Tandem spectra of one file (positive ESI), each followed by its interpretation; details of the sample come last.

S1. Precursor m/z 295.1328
121.065[9] (C8H9O+); 131.049[13] (C9H7O+); 133.065[50] (C9H9O+); 135.080[13] (C9H11O+); 137.060[12] (C8H9O2+); 145.065[14] (C10H9O+); 151.075[18] (C9H11O2+); 163.075[100] (C10H11O2+); 263.106[9] (C18H15O2+ (loss of CH4O)); 295.131[22] (C19H19O3+ (precursor))
Result: Composition C19H19O3+; not identified further. Estimated probability 0.99. Observed at 3.4 min.

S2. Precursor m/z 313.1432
91.054[34] (C7H7+); 149.023[12] (C8H5O3+); 151.039[100] (C8H7O3+); 169.049[8] (C8H9O4+); 209.117[11] (C12H17O3+); 211.075[12] (C14H11O2+); 237.091[12] (C16H13O2+ (loss of C3H8O2)); 259.112[8] (C19H15O+ (loss of 3 H2O)); 277.122[18] (C19H17O2+ (loss of 2 H2O)); 295.081[8]
Result: Composition C19H21O4+; not identified further. Estimated probability 0.99. Observed at 3.2 min.

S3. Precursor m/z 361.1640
137.060[4]; 140.047[4]; 155.070[5] (C8H11O3+); 163.075[9] (C10H11O2+); 167.070[12] (C9H11O3+); 181.049[100] (C9H9O4+); 182.053[6]; 189.091[12] (C12H13O2+); 199.060[5] (C9H11O5+); 361.163[8] (C20H25O6+ (precursor))
Result: Composition C20H25O6+; not identified further. Estimated probability 0.99. Observed at 3.3 min.

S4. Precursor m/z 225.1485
71.049[15] (C4H7O+); 99.044[24] (C5H7O2+); 137.096[26] (C9H13O+ (loss of C4H8O2)); 149.096[14] (C10H13O+ (loss of C3H8O2)); 165.127[8] (C11H17O+ (loss of C2H4O2)); 167.107[7] (C10H15O2+ (loss of C3H6O)); 189.127[13] (C13H17O+ (loss of 2 H2O)); 207.138[100] (C13H19O2+ (loss of H2O)); 208.141[7]; 225.148[12] (C13H21O3+ (precursor))
Result: Composition C13H21O3+; not identified further. Estimated probability 1.00. Observed at 3.4 min.

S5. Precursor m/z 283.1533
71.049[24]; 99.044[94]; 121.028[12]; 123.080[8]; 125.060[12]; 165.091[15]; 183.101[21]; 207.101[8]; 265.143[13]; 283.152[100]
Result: Not annotated. Observed at 3.4 min.

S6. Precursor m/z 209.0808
55.018[70] (C3H3O+); 103.054[13] (C8H7+); 121.065[24] (C8H9O+ (loss of C3H4O3)); 131.049[13] (C9H7O+ (loss of C2H6O3)); 145.028[30] (C9H5O2+ (loss of C2H8O2)); 149.060[41] (C9H9O2+ (loss of C2H4O2)); 177.054[100] (C10H9O3+ (loss of CH4O)); 181.086[13]; 191.070[50] (C11H11O3+ (loss of H2O)); 209.081[87] (C11H13O4+ (precursor))
Result: Level 3: C11H12O4 | [M+H]+ | Sinapaldehyde or isomer | COc1cc(C=CC=O)cc(OC)c1O. Observed at 3.4 min.

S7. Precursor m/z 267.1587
99.044[9] (C5H7O2+); 101.060[9] (C5H9O2+); 121.101[10] (C9H13+); 125.060[10] (C7H9O2+); 167.107[12] (C10H15O2+); 191.107[15] (C12H15O2+ (loss of C3H8O2)); 209.117[100] (C12H17O3+ (loss of C3H6O)); 231.138[10] (C15H19O2+ (loss of 2 H2O)); 249.148[31] (C15H21O3+ (loss of H2O)); 267.158[77] (C15H23O4+ (precursor))
Result: Composition C15H23O4+; not identified further. Estimated probability 1.00. Observed at 3.4 min.

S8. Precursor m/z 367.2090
99.044[2] (C5H7O2+); 109.065[1] (C7H9O+); 207.099[1] (C10H16NaO3+); 251.087[1]; 251.125[2] (C12H20NaO4+); 309.131[2] (C14H22NaO6+ (loss of C4H10)); 309.167[7] (C15H26NaO5+ (loss of C3H6O)); 349.161[4]; 349.199[5] (C18H30NaO5+ (loss of H2O)); 367.210[100] (C18H32NaO6+ (precursor))
Result: C18H32NaO6+; most likely C18H32O6 as [M+Na]+. No structure assigned. Estimated probability 0.91. Observed at 3.1 min.

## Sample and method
MS platform: Q Exactive
Method: C18 positive ESI Q Exactive Plus
Run type: blank
Study: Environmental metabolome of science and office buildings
Tags: built environment
MassIVE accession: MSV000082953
